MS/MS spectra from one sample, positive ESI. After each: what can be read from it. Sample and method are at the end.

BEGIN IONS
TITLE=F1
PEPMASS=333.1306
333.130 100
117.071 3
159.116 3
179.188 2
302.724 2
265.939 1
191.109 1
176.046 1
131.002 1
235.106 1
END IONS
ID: Not annotated. Elutes at 361 s. Collision energy 15.

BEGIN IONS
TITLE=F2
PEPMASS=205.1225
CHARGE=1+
117.070 100 C9H9+ (C4H8O2 lost)
115.054 28 C9H7+ (C4H10O2 lost)
119.087 18
118.079 14
178.076 13
159.115 11
159.120 11
107.049 11 C7H7O+ (C6H10O lost)
191.085 10
129.156 10
END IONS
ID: The ion is C13H17O2+. (p = 0.98). Elutes at 358 s. Collision energy 15.

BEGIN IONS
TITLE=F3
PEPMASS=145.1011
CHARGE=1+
115.054 100 C9H7+ (C2H6 lost)
117.070 63 C9H9+ (C2H4 lost)
116.061 31
129.069 29 C10H9+ (CH4 lost)
128.063 28
105.070 26 C8H9+ (C3H4 lost)
127.055 23
130.078 17
145.102 14 C11H13+ precursor
103.054 9 C8H7+ (C3H6 lost)
END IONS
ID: The ion is C11H13+. (p = 0.98). Elutes at 273 s. Collision energy 15.

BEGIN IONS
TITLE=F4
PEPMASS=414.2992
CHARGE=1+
414.300 100 C26H40NO3+ precursor
321.257 83 C24H33+ (C2H7NO3 lost)
339.267 83 C24H35O+ (C2H5NO2 lost)
105.070 70 C8H9+
159.118 68 C12H15+
133.102 68 C10H13+
119.086 64 C9H11+
145.101 57 C11H13+
171.118 47 C13H15+
211.148 46 C16H19+
END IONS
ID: The ion is C26H40NO3+. Likely class: Steroids and steroid derivatives. (p = 1.00). Elutes at 420 s. Collision energy 15.

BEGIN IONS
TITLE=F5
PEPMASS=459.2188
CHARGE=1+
283.188 100 C14H28NaO4+ (C6H8O6 lost)
284.190 17
459.219 12 C20H36NaO10+ precursor
285.144 6
285.152 3
159.116 3
109.065 3
END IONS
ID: Likely formula C20H36O10 ([M+Na]+, ion C20H36NaO10+). (p = 0.94). Elutes at 408 s. Collision energy 15.

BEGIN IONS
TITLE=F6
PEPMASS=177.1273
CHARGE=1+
117.070 100 C9H9+ (C3H8O lost)
115.054 63 C9H7+ (C3H10O lost)
129.070 20 C10H9+ (C2H8O lost)
128.062 18
116.061 14
118.073 10
131.086 8 C10H11+ (C2H6O lost)
159.116 7 C12H15+ (H2O lost)
119.085 5 C9H11+ (C3H6O lost)
127.055 5
END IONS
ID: The ion is C12H17O+. (p = 1.00). Elutes at 273 s. Collision energy 15.

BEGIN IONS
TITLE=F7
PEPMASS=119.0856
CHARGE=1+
103.055 100 C8H7+ (CH4 lost)
119.087 74 C9H11+ precursor
104.063 62
117.069 62
116.056 34
115.054 31
102.046 26
END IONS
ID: The ion is C9H11+. Possibly formed in the source. (p = 0.98). Elutes at 434 s. Collision energy 15.

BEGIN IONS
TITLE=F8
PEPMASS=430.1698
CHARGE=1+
191.106 100 C12H15O2+
219.101 73 C13H15O3+
145.102 60 C11H13+
275.060 50
163.076 46 C10H11O2+
253.141 41
117.070 32 C9H9+
220.105 14
259.094 13
173.096 13 C12H13O+
END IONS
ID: Likely formula C19H24O10 ([M+NH4]+, ion C19H28NO10+). (p = 0.99). Elutes at 279 s. Collision energy 15.

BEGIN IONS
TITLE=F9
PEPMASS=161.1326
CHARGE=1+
117.070 100 C9H9+ (C3H8 lost)
119.086 67 C9H11+ (C3H6 lost)
115.055 22
105.069 18 C8H9+ (C4H8 lost)
103.055 18 C8H7+ (C4H10 lost)
118.074 10
104.064 7
118.078 7
116.062 6
104.058 4
END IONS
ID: The ion is C12H17+. (p = 1.00). Elutes at 433 s. Collision energy 15.

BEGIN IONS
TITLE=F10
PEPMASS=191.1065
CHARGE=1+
117.070 100 C9H9+ (C3H6O2 lost)
115.054 43 C9H7+ (C3H8O2 lost)
145.102 15 C11H13+ (CH2O2 lost)
118.074 13
116.060 8
107.049 6 C7H7O+ (C5H8O lost)
130.076 5
129.069 4
105.070 3
128.063 3
END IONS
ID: The ion is C12H15O2+. (p = 1.00). Elutes at 271 s. Collision energy 15.

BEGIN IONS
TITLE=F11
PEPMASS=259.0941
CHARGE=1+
259.094 100 C13H16NaO4+ precursor
117.071 18 C9H9+ (C4H7NaO4 lost)
173.096 12 C12H13O+ (CH3NaO3 lost)
175.005 11
219.101 10
155.085 7 C12H11+ (CH5NaO4 lost)
163.075 6 C10H11O2+ (C3H5NaO2 lost)
145.101 5 C11H13+ (C2H3NaO4 lost)
107.048 5
118.073 4
END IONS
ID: The ion is C13H16NaO4+. Another ion of the same compound would help confirm this. (p = 0.96). Elutes at 380 s. Collision energy 15.

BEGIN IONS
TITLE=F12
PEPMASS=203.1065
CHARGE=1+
157.102 100 C12H13+ (CH2O2 lost)
142.078 90
129.069 73 C10H9+ (C3H6O2 lost)
128.063 44
141.070 44 C11H9+ (C2H6O2 lost)
143.082 14
158.103 14
115.054 13 C9H7+ (C4H8O2 lost)
130.074 13
143.087 9
END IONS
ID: The ion is C13H15O2+. (p = 1.00). Elutes at 195 s. Collision energy 15.

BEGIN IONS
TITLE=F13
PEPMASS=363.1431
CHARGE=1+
159.117 100 C12H15+
117.070 45 C9H9+
160.120 13
115.054 8 C9H7+
131.086 8 C10H11+
118.073 6
129.070 5 C10H9+
141.018 3
END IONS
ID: The ion is C19H23O7+. (p = 0.98). Elutes at 223 s. Collision energy 15.

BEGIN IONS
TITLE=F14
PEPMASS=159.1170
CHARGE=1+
117.070 100 C9H9+ (C3H6 lost)
115.055 75 C9H7+ (C3H8 lost)
129.071 41 C10H9+ (C2H6 lost)
128.064 24
116.062 10
107.051 10
159.118 9 C12H15+ precursor
133.065 8
131.084 6 C10H11+ (C2H4 lost)
127.052 5
END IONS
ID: The ion is C12H15+. (p = 1.00). Elutes at 252 s. Collision energy 15.

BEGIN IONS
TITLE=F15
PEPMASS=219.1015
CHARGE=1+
155.086 100 C12H11+ (CH2O2 + H2O lost)
173.096 87 C12H13O+ (CH2O2 lost)
117.070 82 C9H9+ (C4H6O3 lost)
145.101 51 C11H13+ (C2H2O3 lost)
115.054 46 C9H7+ (C4H8O3 lost)
153.070 41 C12H9+ (CH6O3 lost)
128.062 32
129.070 28 C10H9+ (C3H6O3 lost)
163.075 26 C10H11O2+ (C3H4O lost)
107.049 25 C7H7O+ (C6H8O2 lost)
END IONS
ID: The ion is C13H15O3+. (p = 1.00). Elutes at 272 s. Collision energy 15.

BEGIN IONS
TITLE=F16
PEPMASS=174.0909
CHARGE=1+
117.070 100 C9H9+ (C2H3NO lost)
115.054 60 C9H7+ (C2H5NO lost)
105.069 39 C8H9+ (C3H3NO lost)
141.071 28
116.057 20
118.073 12
128.061 8
103.055 8 C8H7+ (C3H5NO lost)
129.068 7
142.076 7
END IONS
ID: The ion is C11H12NO+. Possibly formed in the source. (p = 0.96). Elutes at 193 s. Collision energy 15.

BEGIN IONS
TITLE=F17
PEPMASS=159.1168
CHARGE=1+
117.070 100 C9H9+ (C3H6 lost)
115.055 78 C9H7+ (C3H8 lost)
129.070 32 C10H9+ (C2H6 lost)
128.063 23
116.063 12
107.049 11
127.055 6
103.054 5 C8H7+ (C4H8 lost)
131.086 5 C10H11+ (C2H4 lost)
130.075 5
END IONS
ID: The ion is C12H15+. (p = 1.00). Elutes at 274 s. Collision energy 15.

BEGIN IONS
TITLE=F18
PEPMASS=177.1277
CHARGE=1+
117.070 100 C9H9+ (C3H8O lost)
115.054 79 C9H7+ (C3H10O lost)
128.063 25
129.070 19 C10H9+ (C2H8O lost)
118.074 13
159.116 13 C12H15+ (H2O lost)
116.062 10
105.070 9 C8H9+ (C4H8O lost)
127.055 9
119.089 7
END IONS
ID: The ion is C12H17O+. (p = 1.00). Elutes at 312 s. Collision energy 15.

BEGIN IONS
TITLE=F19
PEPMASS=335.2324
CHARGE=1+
161.132 100 C12H17+ (C7H14N2O3 lost)
119.085 33 C9H11+
105.070 25 C8H9+
130.087 7 C6H12NO2+
162.135 6
173.131 6
131.084 6
129.105 5
235.209 5
272.203 5 C18H26NO+ (CH5NO2 lost)
END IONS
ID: Likely formula C19H30N2O3 ([M+H]+, ion C19H31N2O3+). (p = 0.94). Elutes at 404 s. Collision energy 15.
Possible structures for C19H30N2O3 [M+H]+ (probability): CC(C)Cc1ccc(C(C)C(=O)NC(CCCCN)C(=O)O)cc1, p=0.20; none of these, p=0.80

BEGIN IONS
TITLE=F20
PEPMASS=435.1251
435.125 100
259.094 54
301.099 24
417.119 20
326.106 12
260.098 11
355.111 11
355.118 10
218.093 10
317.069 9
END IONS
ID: No confident match or formula. Elutes at 318 s. Collision energy 15.

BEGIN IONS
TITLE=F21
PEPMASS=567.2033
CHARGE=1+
391.172 100 C19H28NaO7+ (C6H8O6 lost)
567.203 52 C25H36NaO13+ precursor
229.120 35 C13H18NaO2+
185.042 25 C6H10NaO5+
392.176 20
361.074 10
230.123 4
243.087 4 C11H15O6+
378.153 4
393.177 3
END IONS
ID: Likely formula C25H36O13 ([M+Na]+, ion C25H36NaO13+). (p = 0.99). Elutes at 401 s. Collision energy 15.

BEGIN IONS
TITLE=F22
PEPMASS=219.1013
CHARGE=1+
117.070 100 C9H9+ (C4H6O3 lost)
173.096 61 C12H13O+ (CH2O2 lost)
153.071 58 C12H9+ (CH6O3 lost)
155.086 52 C12H11+ (CH2O2 + H2O lost)
115.055 38 C9H7+ (C4H8O3 lost)
131.049 35 C9H7O+ (C4H8O2 lost)
129.070 31 C10H9+ (C3H6O3 lost)
145.062 28
119.088 20
158.072 19
END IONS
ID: The ion is C13H15O3+. (p = 1.00). Elutes at 237 s. Collision energy 15.

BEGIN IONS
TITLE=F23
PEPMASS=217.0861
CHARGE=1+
128.062 100
129.066 44
171.079 41 C12H11O+ (CH2O2 lost)
115.055 41 C9H7+ (C4H6O3 lost)
102.046 17
143.083 17
143.087 17 C11H11+ (C2H2O3 lost)
117.070 15 C9H9+ (C4H4O3 lost)
105.071 15 C8H9+ (C5H4O3 lost)
115.050 14
END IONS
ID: The ion is C13H13O3+. (p = 0.98). Elutes at 298 s. Collision energy 15.

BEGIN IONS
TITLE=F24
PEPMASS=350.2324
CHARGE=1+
161.133 100 C12H17+ (C8H15NO4 lost)
350.232 48 C20H32NO4+ precursor
119.086 22 C9H11+
162.136 13
105.070 11 C8H9+
291.159 8 C17H23O4+ (C3H9N lost)
144.102 8 C7H14NO2+
117.070 4
120.089 3
END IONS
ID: The ion is C20H32NO4+. (p = 0.99). Elutes at 416 s. Collision energy 15.

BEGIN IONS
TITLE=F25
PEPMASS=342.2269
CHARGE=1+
159.116 100 C12H15+ (C6H17NO5 lost)
342.227 87 C18H32NO5+ precursor
117.070 51 C9H9+
145.102 40 C11H13+ (C7H19NO5 lost)
129.069 26 C10H9+
165.069 26 C13H9+ (C5H23NO5 lost)
128.062 26
115.054 24 C9H7+
153.070 23 C12H9+ (C6H23NO5 lost)
143.085 22 C11H11+ (C7H21NO5 lost)
END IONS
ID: The ion is C18H32NO5+. (p = 0.93). Elutes at 227 s. Collision energy 15.

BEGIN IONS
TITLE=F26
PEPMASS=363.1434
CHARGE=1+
159.117 100 C12H15+
117.070 52 C9H9+
160.121 12
115.054 9 C9H7+
131.086 8 C10H11+
118.074 6
129.070 4
141.018 3
116.058 2
END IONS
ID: The ion is C19H23O7+. (p = 0.98). Elutes at 333 s. Collision energy 15.

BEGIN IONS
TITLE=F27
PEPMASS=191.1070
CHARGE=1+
117.070 100 C9H9+ (C3H6O2 lost)
115.056 37
129.069 16 C10H9+ (C2H6O2 lost)
145.101 13 C11H13+ (CH2O2 lost)
118.074 12
107.051 10
105.071 8
130.077 7
115.052 7
116.062 5
END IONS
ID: The ion is C12H15O2+. (p = 1.00). Elutes at 383 s. Collision energy 15.

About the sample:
Instrument: Waters SYNAPT G2-S
